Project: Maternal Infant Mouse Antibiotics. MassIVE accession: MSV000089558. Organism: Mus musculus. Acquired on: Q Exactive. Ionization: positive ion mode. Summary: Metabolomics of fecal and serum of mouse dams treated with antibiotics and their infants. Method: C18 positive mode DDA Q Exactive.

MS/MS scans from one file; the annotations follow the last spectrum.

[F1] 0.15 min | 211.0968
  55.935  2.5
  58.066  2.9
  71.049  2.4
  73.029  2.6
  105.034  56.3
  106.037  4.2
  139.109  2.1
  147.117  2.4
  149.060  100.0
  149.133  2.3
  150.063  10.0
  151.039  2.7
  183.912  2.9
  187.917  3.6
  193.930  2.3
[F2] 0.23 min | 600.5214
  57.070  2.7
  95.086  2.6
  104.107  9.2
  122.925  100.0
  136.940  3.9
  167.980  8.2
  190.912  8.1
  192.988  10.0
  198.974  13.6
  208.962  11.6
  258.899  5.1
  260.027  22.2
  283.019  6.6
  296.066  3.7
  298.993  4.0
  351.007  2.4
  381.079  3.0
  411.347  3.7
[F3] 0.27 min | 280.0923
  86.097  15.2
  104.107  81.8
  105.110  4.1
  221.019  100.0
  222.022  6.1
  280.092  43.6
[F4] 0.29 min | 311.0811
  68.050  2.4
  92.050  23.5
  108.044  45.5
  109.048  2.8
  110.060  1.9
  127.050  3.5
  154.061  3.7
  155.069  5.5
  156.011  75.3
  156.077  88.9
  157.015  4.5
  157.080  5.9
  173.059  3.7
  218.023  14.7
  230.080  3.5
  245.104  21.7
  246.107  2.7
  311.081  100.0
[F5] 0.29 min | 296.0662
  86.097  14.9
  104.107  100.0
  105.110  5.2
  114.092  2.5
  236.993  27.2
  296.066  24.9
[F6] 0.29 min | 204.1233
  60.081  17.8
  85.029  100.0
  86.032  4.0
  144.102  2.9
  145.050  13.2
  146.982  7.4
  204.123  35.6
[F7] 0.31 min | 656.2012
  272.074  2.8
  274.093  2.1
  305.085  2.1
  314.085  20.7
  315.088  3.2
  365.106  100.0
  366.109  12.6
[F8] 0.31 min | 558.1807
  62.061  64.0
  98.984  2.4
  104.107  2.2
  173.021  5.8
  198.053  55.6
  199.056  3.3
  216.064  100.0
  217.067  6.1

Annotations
F1 (211.0968): Likely formula C11H14O4 ([M+H]+, ion C11H15O4+).
Ranked candidates for C11H14O4 [M+H]+: 2-(2-Hydroxyethoxy)ethyl benzoate, O=C(OCCOCCO)c1ccccc1 (57%); other (43%)
Fragment ions: m/z 105.034 C7H5O+; m/z 149.060 C9H9O2+ (loss of C2H6O2)
F2 (600.5214): Unassigned.
F3 (280.0923): Best structure, with high confidence: Glycero-3-phosphocholine, C[N+](C)(C)CCOP(=O)([O-])OCC(O)CO (C8H20NO6P, [M+Na]+). (p = 0.98).
Ranked candidates for C8H20NO6P [M+Na]+: Glycero-3-phosphocholine, C[N+](C)(C)CCOP(=O)([O-])OCC(O)CO (98%); other (2%)
Fragment ions: m/z 86.097 C5H12N+; m/z 104.107 C5H14NO+ choline; m/z 221.019 C5H11NaO6P+ (loss of C3H9N); m/z 280.092 C8H20NNaO6P+ (precursor)
F4 (311.0811): Putatively Sulfadimethoxine (C12H14N4O4S, [M+H]+): COc1cc(NS(=O)(=O)c2ccc(N)cc2)nc(OC)n1 Alternative with the same formula: Sulfadoxine (COc1ncnc(NS(=O)(=O)c2ccc(N)cc2)c1OC).
Fragment ions: m/z 92.050 C6H6N+; m/z 108.044 C6H6NO+; m/z 110.060 C6H8NO+; m/z 127.050 C5H7N2O2+; m/z 154.061 C6H8N3O2+; m/z 156.011 C6H6NO2S+; m/z 156.077 C6H10N3O2+; m/z 218.023 C6H8N3O4S+ (loss of C6H7N); m/z 245.104 C12H13N4O2+ (loss of H2O2S); m/z 311.081 C12H15N4O4S+ (precursor)
F5 (296.0662): Best structure, with high confidence: Glycero-3-phosphocholine, C[N+](C)(C)CCOP(=O)([O-])OCC(O)CO (C8H20NO6P, [M+K]+).
Ranked candidates for C8H20NO6P [M+K]+: Glycero-3-phosphocholine, C[N+](C)(C)CCOP(=O)([O-])OCC(O)CO (95%); other (5%)
Fragment ions: m/z 86.097 C5H12N+; m/z 104.107 C5H14NO+ choline; m/z 236.993 C5H11KO6P+ (loss of C3H9N); m/z 296.066 C8H20KNO6P+ (precursor)
F6 (204.1233): Acetylcarnitine, C9H18NO4, [M]+, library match (level 2). SMILES O=C(O)CC(C[N+](C)(C)C)OC(C)=O In shorthand, CAR 2:0. No standard was run, so an isomer is possible.
Fragment ions: m/z 60.081 C3H10N+ protonated trimethylamine; m/z 85.029 C4H5O2+ acylcarnitine marker; m/z 144.102 C7H14NO2+ (loss of C2H4O2); m/z 145.050 C6H9O4+ (loss of C3H9N); m/z 204.123 C9H18NO4+ (precursor)
F7 (656.2012): Glycan 3'-Sialyllactose, CC(=O)NC1C(O)CC(OC2C(O)C(CO)OC(OC3C(CO)OC(O)C(O)C3O)C2O)(C(=O)O)OC1C(O)C(O)CO or a close isomer (C23H39NO19, [M+Na]+). Likely class: Organooxygen compounds. (p = 1.00).
Ranked candidates for C23H39NO19 [M+Na]+: Glycan 3'-Sialyllactose, CC(=O)NC1C(O)CC(OC2C(O)C(CO)OC(OC3C(CO)OC(O)C(O)C3O)C2O)(C(=O)O)OC1C(O)C(O)CO (5%); CC(=O)NC1C(O)CC(OCC2OC(OC(C(O)CO)C(O)C(O)C=O)C(O)C(O)C2O)(C(=O)O)OC1C(O)C(O)CO (5%); CC(=O)NC1C(O)CC(OC2C(CO)OC(OC3C(CO)OC(O)C(O)C3O)C(O)C2O)(C(=O)O)OC1C(O)C(O)CO (4%); CC(=O)NC1C(O)CC(OC2C(O)C(CO)OC(OCC3OC(O)C(O)C(O)C3O)C2O)(C(=O)O)OC1C(O)C(O)CO (3%); other (83%)
Fragment ions: m/z 314.085 C11H17NNaO8+; m/z 365.106 C12H22NaO11+
F8 (558.1807): Unknown.
